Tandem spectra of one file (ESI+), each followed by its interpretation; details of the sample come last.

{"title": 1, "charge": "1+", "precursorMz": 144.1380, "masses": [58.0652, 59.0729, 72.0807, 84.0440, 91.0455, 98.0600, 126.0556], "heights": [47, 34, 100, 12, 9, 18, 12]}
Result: Composition C8H18NO+; not identified further. Retention 8.8 min. Energy setting: 50.
Possible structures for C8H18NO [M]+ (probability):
  Butyro-betaine, CCCC(=O)C[N+](C)(C)C 7%
  CC(=O)C(C)C[N+](C)(C)C (in silico) 3%
  CCC(=O)C(C)[N+](C)(C)C (in silico) 3%
  other 87%

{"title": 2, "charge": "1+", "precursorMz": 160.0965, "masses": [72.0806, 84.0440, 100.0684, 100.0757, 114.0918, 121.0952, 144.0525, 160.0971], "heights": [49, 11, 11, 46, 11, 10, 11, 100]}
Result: Ion C7H14NO3+, likely [M+H]+ of C7H13NO3; structure open. Retention 8.3 min. Energy setting: 50.

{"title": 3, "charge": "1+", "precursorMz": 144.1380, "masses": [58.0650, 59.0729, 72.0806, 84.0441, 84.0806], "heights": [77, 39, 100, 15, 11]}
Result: Composition C8H18NO+; not identified further. Retention 8.3 min. Energy setting: 50.
Possible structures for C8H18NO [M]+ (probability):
  Butyro-betaine, CCCC(=O)C[N+](C)(C)C 7%
  CC(=O)C(C)C[N+](C)(C)C (in silico) 3%
  CCC(=O)C(C)[N+](C)(C)C (in silico) 3%
  other 87%

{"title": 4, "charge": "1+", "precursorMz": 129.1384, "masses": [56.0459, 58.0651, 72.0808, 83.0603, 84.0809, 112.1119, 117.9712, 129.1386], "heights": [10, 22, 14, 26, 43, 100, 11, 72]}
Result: Composition C7H17N2+; not identified further. Class: Organonitrogen compounds. May be an in-source fragment. Retention 8.1 min. Energy setting: 50.

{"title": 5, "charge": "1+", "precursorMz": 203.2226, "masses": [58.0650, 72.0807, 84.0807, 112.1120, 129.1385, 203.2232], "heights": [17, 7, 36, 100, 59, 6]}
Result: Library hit: Spermine; C10H26N4; [M+H]+; NCCCNCCCCNCCCN. Regioisomers cannot be ruled out by MS2. Class: Organic nitrogen compounds / Organonitrogen compounds. Retention 7.9 min. Energy setting: 50.

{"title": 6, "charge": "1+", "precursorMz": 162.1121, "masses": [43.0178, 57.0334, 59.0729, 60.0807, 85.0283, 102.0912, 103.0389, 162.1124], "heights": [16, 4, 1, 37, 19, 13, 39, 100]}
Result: Composition C7H16NO3+; not identified further. Class: Organonitrogen compounds. Retention 7.9 min. Energy setting: 50.

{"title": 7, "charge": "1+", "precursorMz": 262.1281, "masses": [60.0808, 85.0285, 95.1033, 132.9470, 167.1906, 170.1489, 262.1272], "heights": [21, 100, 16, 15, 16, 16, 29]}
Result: CAR 4:1;O2, C11H19NO6, [M+H]+; acylcarnitine by its class-specific fragments. Retention 8.3 min. Energy setting: 50.

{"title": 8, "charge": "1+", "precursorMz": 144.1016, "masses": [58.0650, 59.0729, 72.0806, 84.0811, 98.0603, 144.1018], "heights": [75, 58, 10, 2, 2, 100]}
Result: Composition C7H14NO2+; not identified further. Retention 8.0 min. Energy setting: 50.

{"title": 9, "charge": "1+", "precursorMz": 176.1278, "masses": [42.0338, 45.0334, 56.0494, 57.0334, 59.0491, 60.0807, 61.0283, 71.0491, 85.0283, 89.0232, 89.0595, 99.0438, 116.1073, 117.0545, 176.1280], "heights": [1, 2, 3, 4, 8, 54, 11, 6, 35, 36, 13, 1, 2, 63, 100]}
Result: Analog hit: Carnitine | C[N+](C)(C)CC(O)CC(=O)[O-] | [M+H]+ | delta +14.0157 | +CH2. Likely C8H17NO3, observed as [M+H]+. Treat the relationship as a lead only. Retention 7.8 min. Energy setting: 50.

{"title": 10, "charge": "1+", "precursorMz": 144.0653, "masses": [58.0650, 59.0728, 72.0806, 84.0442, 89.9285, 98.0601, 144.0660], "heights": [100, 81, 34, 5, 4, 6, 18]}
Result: Composition C6H10NO3+; not identified further. Retention 8.7 min. Energy setting: 50.

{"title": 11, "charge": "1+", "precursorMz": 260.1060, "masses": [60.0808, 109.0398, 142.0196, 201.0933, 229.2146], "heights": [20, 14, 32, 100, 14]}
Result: Formula C10H17N3O3S ([M+H]+), rings plus double bonds: 4. No structure assigned. Retention 8.1 min. Energy setting: 50.

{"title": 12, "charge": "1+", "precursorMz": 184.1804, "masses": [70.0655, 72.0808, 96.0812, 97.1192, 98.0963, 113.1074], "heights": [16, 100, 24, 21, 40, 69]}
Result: Ion C10H22N3+, likely [M+H]+ of C10H21N3; structure open. Retention 8.7 min. Energy setting: 50.
Possible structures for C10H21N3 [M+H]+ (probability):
  N'-(3,4,5,6-tetrahydro-2H-azepin-7-yl)butane-1,4-diamine, NCCCCNC1=NCCCCC1 18%
  other 82%

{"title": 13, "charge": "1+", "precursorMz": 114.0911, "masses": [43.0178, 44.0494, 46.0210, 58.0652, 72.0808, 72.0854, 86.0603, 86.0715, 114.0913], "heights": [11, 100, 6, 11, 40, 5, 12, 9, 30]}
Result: Composition C6H12NO+; not identified further. Retention 8.1 min. Energy setting: 50.

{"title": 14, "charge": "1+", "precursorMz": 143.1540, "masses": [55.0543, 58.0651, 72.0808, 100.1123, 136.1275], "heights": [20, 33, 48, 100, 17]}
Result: Ion C8H19N2+, likely [M+H]+ of C8H18N2; structure open. Retention 7.9 min. Energy setting: 50.

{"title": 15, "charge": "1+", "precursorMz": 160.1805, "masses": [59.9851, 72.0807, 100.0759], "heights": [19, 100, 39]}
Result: Composition C8H22N3+; not identified further. Class: Organonitrogen compounds. Retention 8.1 min. Energy setting: 50.

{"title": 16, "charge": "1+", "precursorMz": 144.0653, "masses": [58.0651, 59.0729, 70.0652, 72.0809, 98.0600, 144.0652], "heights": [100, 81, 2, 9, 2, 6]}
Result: Composition C6H10NO3+; not identified further. Retention 8.0 min. Energy setting: 50.

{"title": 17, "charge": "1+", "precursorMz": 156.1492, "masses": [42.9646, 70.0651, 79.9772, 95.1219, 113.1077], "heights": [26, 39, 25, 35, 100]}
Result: Ion C8H18N3+, likely [M+H]+ of C8H17N3; structure open. Retention 8.7 min. Energy setting: 50.
Possible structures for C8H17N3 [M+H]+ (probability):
  1-[2-(aziridin-1-yl)ethyl]piperazine, C1CN(CCN2CC2)CCN1 28%
  other 72%

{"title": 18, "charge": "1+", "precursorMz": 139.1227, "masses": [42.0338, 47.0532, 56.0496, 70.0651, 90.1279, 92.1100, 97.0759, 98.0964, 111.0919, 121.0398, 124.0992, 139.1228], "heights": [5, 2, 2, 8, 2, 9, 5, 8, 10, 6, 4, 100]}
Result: Composition C8H15N2+; not identified further. Retention 8.8 min. Energy setting: 50.

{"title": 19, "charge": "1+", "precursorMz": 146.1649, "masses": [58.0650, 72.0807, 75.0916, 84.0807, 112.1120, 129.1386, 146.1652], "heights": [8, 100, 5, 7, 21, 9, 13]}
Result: Level 2: spermidine | C7H19N3 | [M+H]+ | NCCCCNCCCN A positional isomer or stereoisomer could give the same spectrum. (Organic nitrogen compounds / Organonitrogen compounds). Retention 7.9 min. Energy setting: 50.

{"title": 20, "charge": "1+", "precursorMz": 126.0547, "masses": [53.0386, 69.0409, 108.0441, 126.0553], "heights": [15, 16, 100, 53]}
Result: Composition C6H8NO2+; not identified further. Retention 8.3 min. Energy setting: 50.
Possible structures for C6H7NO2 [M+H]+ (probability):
  6-(hydroxymethyl)pyridin-3-ol, OCc1ccc(O)cn1 8%
  3-Hydroxypyridine-2-methanol, OCc1ncccc1O 4%
  other 88%

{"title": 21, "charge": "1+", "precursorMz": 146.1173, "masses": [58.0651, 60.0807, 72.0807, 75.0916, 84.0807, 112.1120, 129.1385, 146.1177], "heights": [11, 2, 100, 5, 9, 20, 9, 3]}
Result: Composition C7H16NO2+; not identified further. Class: Carboxylic acids and derivatives. Retention 8.1 min. Energy setting: 50.

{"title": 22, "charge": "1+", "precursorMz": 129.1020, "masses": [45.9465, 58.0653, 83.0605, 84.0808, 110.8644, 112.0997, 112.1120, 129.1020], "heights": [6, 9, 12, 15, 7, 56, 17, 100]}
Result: Composition C6H13N2O+; not identified further. Retention 8.8 min. Energy setting: 50.
Possible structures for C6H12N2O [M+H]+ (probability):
  1-oxido-4-aza-1-azoniabicyclo[2.2.2]octane, [O-][N+]12CCN(CC1)CC2 22%
  6-hydroxy-1,6-diazabicyclo[3.2.1]octane, ON1CN2CCCC1C2 4%
  other 74%

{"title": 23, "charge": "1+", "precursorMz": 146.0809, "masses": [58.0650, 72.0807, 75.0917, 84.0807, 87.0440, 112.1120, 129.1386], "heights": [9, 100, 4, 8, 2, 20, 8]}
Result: Ion C6H12NO3+, likely [M+H]+ of C6H11NO3; structure open. Class: Carboxylic acids and derivatives. Retention 8.0 min. Energy setting: 50.

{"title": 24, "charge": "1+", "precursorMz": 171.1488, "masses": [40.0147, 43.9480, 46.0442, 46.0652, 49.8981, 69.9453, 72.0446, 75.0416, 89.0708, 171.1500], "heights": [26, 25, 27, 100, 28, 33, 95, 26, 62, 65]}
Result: Composition C9H19N2O+; not identified further. Retention 8.0 min. Energy setting: 50.
Possible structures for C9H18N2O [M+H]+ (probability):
  3-Cyclohexyl-1,1-dimethylurea, CN(C)C(=O)NC1CCCCC1 14%
  other 86%

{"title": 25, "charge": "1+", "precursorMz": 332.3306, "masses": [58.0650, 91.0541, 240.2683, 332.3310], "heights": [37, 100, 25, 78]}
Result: Composition C23H42N+; not identified further. Class: Benzene and substituted derivatives. Retention 8.8 min. Energy setting: 50.

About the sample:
Species: Homo sapiens (uninfected)
Instrument: Thermo Orbitrap Exploris 240
Run details: treatment: vehicle (DMSO); material: red blood cells; time: 12 h; health: uninfected; chromatography: HILIC; Atlantis Premier BEH Z-HILIC (100 x 2.1mm, 1.7um)
Study: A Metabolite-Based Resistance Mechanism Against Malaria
